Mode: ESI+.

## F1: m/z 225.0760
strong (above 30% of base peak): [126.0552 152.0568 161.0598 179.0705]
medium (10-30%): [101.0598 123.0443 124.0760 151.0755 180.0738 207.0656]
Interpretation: C11H13O5+; most likely C11H12O5 as [M+H]+. No structure assigned. (p = 0.93). RT = 1.7 min.
Fragment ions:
  101.0598 C5H9O2+
  123.0443 C7H7O2+
  151.0755 C9H11O2+
  161.0598 C10H9O2+
  179.0705 C10H11O3+
  207.0656 C11H11O4+

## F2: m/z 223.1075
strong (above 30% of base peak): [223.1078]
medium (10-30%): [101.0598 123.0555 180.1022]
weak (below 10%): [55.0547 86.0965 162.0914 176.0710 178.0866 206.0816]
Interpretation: The ion is C11H15N2O3+. (p = 0.95). RT = 2.0 min.
Fragment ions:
  55.0547 C4H7+
  86.0965 C5H12N+
  101.0598 C5H9O2+
  123.0555 C6H7N2O+
  162.0914 C10H12NO+
  176.0710 C10H10NO2+
  178.0866 C10H12NO2+
  180.1022 C10H14NO2+
  206.0816 C11H12NO3+
  223.1078 C11H15N2O3+ precursor

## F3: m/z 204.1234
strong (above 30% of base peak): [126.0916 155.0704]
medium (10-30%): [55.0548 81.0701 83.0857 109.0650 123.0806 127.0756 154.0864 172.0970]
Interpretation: The ion is C9H18NO4+. (p = 0.99). RT = 1.7 min.
Fragment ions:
  55.0548 C4H7+
  81.0701 C6H9+
  83.0857 C6H11+
  109.0650 C7H9O+
  123.0806 C8H11O+
  126.0916 C7H12NO+
  127.0756 C7H11O2+
  154.0864 C8H12NO2+
  155.0704 C8H11O3+
  172.0970 C8H14NO3+

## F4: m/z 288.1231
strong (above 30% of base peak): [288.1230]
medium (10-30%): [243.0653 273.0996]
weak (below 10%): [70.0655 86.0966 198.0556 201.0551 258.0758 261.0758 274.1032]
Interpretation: The ion is C16H18NO4+. (p = 0.98). RT = 1.7 min.
Fragment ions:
  70.0655 C4H8N+
  86.0966 C5H12N+
  198.0556 C12H8NO2+
  201.0551 C12H9O3+
  243.0653 C14H11O4+
  258.0758 C14H12NO4+
  273.0996 C15H15NO4+•
  288.1230 C16H18NO4+ precursor

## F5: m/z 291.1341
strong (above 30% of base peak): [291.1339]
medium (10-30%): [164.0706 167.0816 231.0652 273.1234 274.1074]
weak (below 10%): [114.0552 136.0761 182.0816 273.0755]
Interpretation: C15H19N2O4+; most likely C15H18N2O4 as [M+H]+. No structure assigned. (p = 0.77). RT = 1.8 min.
Fragment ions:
  114.0552 C5H8NO2+
  136.0761 C8H10NO+
  164.0706 C9H10NO2+
  167.0816 C8H11N2O2+
  182.0816 C9H12NO3+
  231.0652 C13H11O4+
  273.1234 C15H17N2O3+
  274.1074 C15H16NO4+
  291.1339 C15H19N2O4+ precursor

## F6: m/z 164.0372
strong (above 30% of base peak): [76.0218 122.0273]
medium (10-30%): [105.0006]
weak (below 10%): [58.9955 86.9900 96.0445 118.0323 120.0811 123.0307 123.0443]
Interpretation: [M+H]+, C5H9NO3S, CC(=O)NC(CS)C(=O)O, N-acetyl-l-cysteine [level 2]. Belongs to Carboxylic acids and derivatives. RT = 1.8 min.
Fragment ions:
  58.9955 C2H3S+
  76.0218 C2H6NS+
  86.9900 C3H3OS+
  105.0006 C3H5O2S+
  118.0323 C4H8NOS+
  122.0273 C3H8NO2S+

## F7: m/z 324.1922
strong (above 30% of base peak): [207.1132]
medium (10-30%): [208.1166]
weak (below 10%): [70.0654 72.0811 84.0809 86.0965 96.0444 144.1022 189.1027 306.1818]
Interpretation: Best ion formula, uncertain: C16H26N3O4+. (p = 0.79). RT = 1.9 min.
Fragment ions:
  70.0654 C4H8N+
  72.0811 C4H10N+
  84.0809 C5H10N+
  86.0965 C5H12N+
  96.0444 C5H6NO+
  144.1022 C7H14NO2+
  189.1027 C11H13N2O+
  207.1132 C11H15N2O2+
  306.1818 C16H24N3O3+

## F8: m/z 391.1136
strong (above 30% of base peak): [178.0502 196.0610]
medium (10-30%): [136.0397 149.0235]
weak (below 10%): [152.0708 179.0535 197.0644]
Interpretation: The ion is C18H19N2O8+. Class: Benzene and substituted derivatives. (p = 1.00). RT = 2.0 min.
Fragment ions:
  136.0397 C7H6NO2+
  149.0235 C8H5O3+
  178.0502 C9H8NO3+
  196.0610 C9H10NO4+

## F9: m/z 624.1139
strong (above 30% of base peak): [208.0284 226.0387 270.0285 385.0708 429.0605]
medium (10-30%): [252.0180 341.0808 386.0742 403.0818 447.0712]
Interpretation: Not annotated. RT = 1.9 min

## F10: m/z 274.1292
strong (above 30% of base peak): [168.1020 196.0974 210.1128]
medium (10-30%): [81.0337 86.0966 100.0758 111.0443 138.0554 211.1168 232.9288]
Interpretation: Best ion formula, uncertain: C12H20NO6+. (p = 0.85). RT = 1.6 min.
Fragment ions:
  81.0337 C5H5O+
  86.0966 C5H12N+
  100.0758 C5H10NO+
  111.0443 C6H7O2+
  138.0554 C7H8NO2+
  168.1020 C9H14NO2+
  196.0974 C10H14NO3+
  210.1128 C11H16NO3+

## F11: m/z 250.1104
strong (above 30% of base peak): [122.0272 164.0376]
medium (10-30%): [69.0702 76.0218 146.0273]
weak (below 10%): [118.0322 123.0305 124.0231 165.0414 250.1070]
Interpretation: C10H20NO4S+; most likely C10H19NO4S as [M+H]+. No structure assigned. Class: Carboxylic acids and derivatives. (p = 0.96). RT = 1.8 min.
Fragment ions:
  69.0702 C5H9+
  76.0218 C2H6NS+
  118.0322 C4H8NOS+
  122.0272 C3H8NO2S+
  146.0273 C5H8NO2S+
  164.0376 C5H10NO3S+
Possible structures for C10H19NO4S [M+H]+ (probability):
  0.17 N-acetylfelinine*, CC(=O)NC(CSC(C)(C)CCO)C(=O)O
  0.04 CC(=O)NC(CSCCC(C)(C)O)C(=O)O
  0.79 not listed

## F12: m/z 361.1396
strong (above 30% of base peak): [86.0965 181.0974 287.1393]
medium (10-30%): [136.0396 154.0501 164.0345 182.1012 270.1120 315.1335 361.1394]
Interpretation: C18H21N2O6+; most likely C18H20N2O6 as [M+H]+. No structure assigned. (p = 0.82). RT = 1.5 min.
Fragment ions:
  86.0965 C5H12N+
  136.0396 C7H6NO2+
  154.0501 C7H8NO3+
  164.0345 C8H6NO3+
  181.0974 C9H13N2O2+
  270.1120 C16H16NO3+
  287.1393 C16H19N2O3+
  315.1335 C17H19N2O4+
  361.1394 C18H21N2O6+ precursor

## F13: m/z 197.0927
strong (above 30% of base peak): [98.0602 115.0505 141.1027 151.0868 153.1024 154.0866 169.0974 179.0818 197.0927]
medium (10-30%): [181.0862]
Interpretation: Best ion formula, uncertain: C9H13N2O3+. (p = 0.82). RT = 1.7 min.
Fragment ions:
  98.0602 C5H8NO+
  115.0505 C4H7N2O2+
  141.1027 C7H13N2O+
  151.0868 C8H11N2O+
  153.1024 C8H13N2O+
  154.0866 C8H12NO2+
  169.0974 C8H13N2O2+
  179.0818 C9H11N2O2+
  197.0927 C9H13N2O3+ precursor

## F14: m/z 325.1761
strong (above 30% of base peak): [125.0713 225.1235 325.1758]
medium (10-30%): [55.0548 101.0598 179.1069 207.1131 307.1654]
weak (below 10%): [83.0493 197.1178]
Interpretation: Best ion formula, uncertain: C16H25N2O5+. (p = 0.59). RT = 1.5 min.
Fragment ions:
  55.0548 C4H7+
  83.0493 C5H7O+
  101.0598 C5H9O2+
  125.0713 C6H9N2O+
  179.1069 C11H15O2+
  197.1178 C11H17O3+
  207.1131 C11H15N2O2+
  225.1235 C11H17N2O3+
  307.1654 C16H23N2O4+
  325.1758 C16H25N2O5+ precursor
Possible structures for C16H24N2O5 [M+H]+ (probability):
  0.20 CC(C)(C)OC(=O)NC(CO)CNC(=O)OCc1ccccc1
  0.08 Z-DAP(BOC)-OL, CC(C)(C)OC(=O)NCC(CO)NC(=O)OCc1ccccc1
  0.72 not listed

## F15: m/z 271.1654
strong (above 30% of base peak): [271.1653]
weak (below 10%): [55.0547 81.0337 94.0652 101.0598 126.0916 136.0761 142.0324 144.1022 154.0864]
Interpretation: C13H23N2O4+; most likely C13H22N2O4 as [M+H]+. No structure assigned. (p = 0.74). RT = 2.1 min.
Fragment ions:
  55.0547 C4H7+
  81.0337 C5H5O+
  94.0652 C6H8N+
  101.0598 C5H9O2+
  126.0916 C7H12NO+
  136.0761 C8H10NO+
  144.1022 C7H14NO2+
  154.0864 C8H12NO2+
  271.1653 C13H23N2O4+ precursor
Possible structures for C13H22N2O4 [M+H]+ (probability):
  0.10 O=C(O)CCCCN=CCC=NCCCCC(=O)O (in silico)
  0.90 not listed

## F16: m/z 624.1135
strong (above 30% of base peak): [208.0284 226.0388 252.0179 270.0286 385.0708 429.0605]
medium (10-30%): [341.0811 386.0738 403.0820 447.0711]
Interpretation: No annotation. RT = 2.0 min

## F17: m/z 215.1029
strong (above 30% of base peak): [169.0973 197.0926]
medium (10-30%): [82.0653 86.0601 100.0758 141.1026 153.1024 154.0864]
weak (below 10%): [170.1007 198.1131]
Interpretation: C9H15N2O4+; most likely C9H14N2O4 as [M+H]+. No structure assigned. (p = 0.95). RT = 1.7 min.
Fragment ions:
  82.0653 C5H8N+
  86.0601 C4H8NO+
  100.0758 C5H10NO+
  141.1026 C7H13N2O+
  153.1024 C8H13N2O+
  154.0864 C8H12NO2+
  169.0973 C8H13N2O2+
  197.0926 C9H13N2O3+

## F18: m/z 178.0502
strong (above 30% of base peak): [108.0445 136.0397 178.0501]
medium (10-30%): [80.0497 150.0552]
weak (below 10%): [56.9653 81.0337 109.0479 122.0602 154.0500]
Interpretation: The ion is C9H8NO3+. Class: Benzene and substituted derivatives. Possibly formed in the source. (p = 1.00). RT = 1.8 min.
Fragment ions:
  80.0497 C5H6N+
  81.0337 C5H5O+
  108.0445 C6H6NO+
  122.0602 C7H8NO+
  136.0397 C7H6NO2+
  150.0552 C8H8NO2+
  178.0501 C9H8NO3+ precursor

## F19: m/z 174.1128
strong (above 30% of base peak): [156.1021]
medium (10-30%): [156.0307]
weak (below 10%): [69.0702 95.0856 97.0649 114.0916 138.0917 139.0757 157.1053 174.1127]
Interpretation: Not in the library, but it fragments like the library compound (CCNCCCCCC(=O)O) offset by +13.9793 = +O -H2. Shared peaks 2, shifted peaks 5. Ion C8H16NO3+, neutral C8H15NO3. Treat the relationship as a lead only. RT = 1.6 min.
Fragment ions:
  69.0702 C5H9+
  97.0649 C6H9O+
  114.0916 C6H12NO+
  138.0917 C8H12NO+
  156.1021 C8H14NO2+
  174.1127 C8H16NO3+ precursor

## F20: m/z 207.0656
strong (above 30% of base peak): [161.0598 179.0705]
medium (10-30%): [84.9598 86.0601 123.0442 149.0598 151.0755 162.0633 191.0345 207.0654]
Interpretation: The ion is C11H11O4+. (p = 1.00). RT = 1.7 min.
Fragment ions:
  123.0442 C7H7O2+
  149.0598 C9H9O2+
  151.0755 C9H11O2+
  161.0598 C10H9O2+
  179.0705 C10H11O3+
  191.0345 C10H7O4+
  207.0654 C11H11O4+ precursor

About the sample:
Source: Homo sapiens
Instrument: Q Exactive
Preparation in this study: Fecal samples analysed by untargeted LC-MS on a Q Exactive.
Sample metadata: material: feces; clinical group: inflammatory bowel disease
Dataset: IBD Stool Samples Metabolomics
